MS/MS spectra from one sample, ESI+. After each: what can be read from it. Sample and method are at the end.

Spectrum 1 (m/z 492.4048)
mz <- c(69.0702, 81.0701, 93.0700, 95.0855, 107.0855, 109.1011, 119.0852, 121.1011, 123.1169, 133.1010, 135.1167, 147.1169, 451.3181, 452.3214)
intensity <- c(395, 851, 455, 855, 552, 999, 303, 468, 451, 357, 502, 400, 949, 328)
assignment <- c("C5H9+", "C6H9+", "C7H9+", "C7H11+", "C8H11+", "C8H13+", "C9H11+", "C9H13+", "C9H15+", "C10H13+", "C10H15+", "C11H15+", NA, NA)
Assignment: C30H54NO4+; most likely C30H50O4 as [M+NH4]+. No structure assigned. Likely class: Prenol lipids. Confidence 0.93. RT 5.6 min.

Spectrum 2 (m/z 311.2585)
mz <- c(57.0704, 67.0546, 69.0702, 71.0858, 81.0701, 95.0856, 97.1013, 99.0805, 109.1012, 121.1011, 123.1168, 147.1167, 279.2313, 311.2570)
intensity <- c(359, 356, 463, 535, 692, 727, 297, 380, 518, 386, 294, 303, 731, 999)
assignment <- c("C4H9+", "C5H7+", "C5H9+", "C5H11+", "C6H9+", "C7H11+", "C7H13+", "C6H11O+", "C8H13+", "C9H13+", "C9H15+", "C11H15+", "C18H31O2+ (CH4O lost)", "C19H35O3+ (precursor)")
Assignment: Ion formula C19H35O3+; adduct and structure open. Confidence 1.00. RT 5.6 min.

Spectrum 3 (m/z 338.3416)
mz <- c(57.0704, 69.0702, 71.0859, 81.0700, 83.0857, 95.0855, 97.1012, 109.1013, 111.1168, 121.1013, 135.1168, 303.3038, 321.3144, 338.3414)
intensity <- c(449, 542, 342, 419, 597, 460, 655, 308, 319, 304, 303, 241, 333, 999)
assignment <- c("C4H9+", "C5H9+", "C5H11+", "C6H9+", "C6H11+", "C7H11+", "C7H13+", "C8H13+", "C8H15+", "C9H13+", "C10H15+", "C22H39+ (H2O + NH3 lost)", "C22H41O+ (NH3 lost)", "C22H44NO+ (precursor)")
Assignment: Ion formula C22H44NO+; adduct and structure open. Likely class: Fatty Acyls. Confidence 1.00. RT 5.6 min.

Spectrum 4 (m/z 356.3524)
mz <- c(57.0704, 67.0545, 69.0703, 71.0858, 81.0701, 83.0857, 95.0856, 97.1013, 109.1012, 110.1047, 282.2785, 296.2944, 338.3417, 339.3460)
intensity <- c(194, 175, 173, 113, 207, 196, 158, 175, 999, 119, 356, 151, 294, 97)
assignment <- c("C4H9+", "C5H7+", "C5H9+", "C5H11+", "C6H9+", "C6H11+", "C7H11+", "C7H13+", "C8H13+", NA, "C18H36NO+ (C4H10O lost)", "C19H38NO+ (C3H8O lost)", "C22H44NO+ (H2O lost)", NA)
Assignment: Tentative composition C22H46NO2+. Confidence 0.87. RT 5.6 min.

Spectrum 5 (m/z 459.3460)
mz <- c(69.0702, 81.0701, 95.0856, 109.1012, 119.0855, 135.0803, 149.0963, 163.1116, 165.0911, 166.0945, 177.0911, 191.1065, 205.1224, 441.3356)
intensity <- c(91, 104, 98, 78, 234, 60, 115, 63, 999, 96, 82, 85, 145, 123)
assignment <- c("C5H9+", "C6H9+", "C7H11+", "C8H13+", "C9H11+", "C9H11O+", "C10H13O+", "C11H15O+", "C10H13O2+", NA, "C11H13O2+", "C12H15O2+", "C13H17O2+", "C29H45O3+ (H2O lost)")
Assignment: Ion formula C29H47O4+; adduct and structure open. Likely class: Prenol lipids. Confidence 0.99. RT 5.6 min.

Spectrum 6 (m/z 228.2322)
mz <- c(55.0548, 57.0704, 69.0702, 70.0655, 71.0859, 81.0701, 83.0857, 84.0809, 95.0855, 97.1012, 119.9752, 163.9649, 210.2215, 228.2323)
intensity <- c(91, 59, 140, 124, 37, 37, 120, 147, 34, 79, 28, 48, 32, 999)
assignment <- c("C4H7+", "C4H9+", "C5H9+", "C4H8N+", "C5H11+", "C6H9+", "C6H11+", "C5H10N+", "C7H11+", "C7H13+", NA, NA, "C14H28N+ (H2O lost)", "C14H30NO+ (precursor)")
Assignment: Ion formula C14H30NO+; adduct and structure open. Confidence 1.00. RT 5.7 min.

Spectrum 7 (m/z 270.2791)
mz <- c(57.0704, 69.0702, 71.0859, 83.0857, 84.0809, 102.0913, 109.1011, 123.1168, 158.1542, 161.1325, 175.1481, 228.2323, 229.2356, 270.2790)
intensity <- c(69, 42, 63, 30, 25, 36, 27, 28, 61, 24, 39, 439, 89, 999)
assignment <- c("C4H9+", "C5H9+", "C5H11+", "C6H11+", "C5H10N+", "C5H12NO+", "C8H13+", "C9H15+", "C9H20NO+", NA, NA, "C14H30NO+ (C3H6 lost)", NA, "C17H36NO+ (precursor)")
Assignment: C17H36NO+; most likely C17H35NO as [M+H]+. No structure assigned. Confidence 0.95. RT 5.7 min.

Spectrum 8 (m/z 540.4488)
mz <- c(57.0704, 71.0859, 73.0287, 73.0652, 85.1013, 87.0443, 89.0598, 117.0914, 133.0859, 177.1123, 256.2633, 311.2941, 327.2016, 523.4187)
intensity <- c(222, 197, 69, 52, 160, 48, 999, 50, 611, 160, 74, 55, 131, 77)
assignment <- c("C4H9+", "C5H11+", "C3H5O2+", "C4H9O+", "C6H13+", "C4H7O2+", NA, "C6H13O2+", NA, NA, "C16H34NO+", NA, "C14H31O8+", "C28H59O8+ (NH3 lost)")
Assignment: C28H62NO8+; most likely C28H58O8 as [M+NH4]+. No structure assigned. Likely class: Organooxygen compounds. Confidence 0.97. RT 5.7 min.
Possible structures for C28H58O8 [M+NH4]+ (probability): CCCCCCCCCCCCCCOCCOCCOCCOCCOCCOCCOCCO (0.48); not listed (0.52)

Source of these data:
Organism: Rattus norvegicus
Acquired on: Q Exactive
Preparation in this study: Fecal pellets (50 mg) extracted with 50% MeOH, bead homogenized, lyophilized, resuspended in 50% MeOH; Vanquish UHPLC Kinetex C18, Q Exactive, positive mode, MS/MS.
Material: feces
Title: ONR RatStudy
Accession: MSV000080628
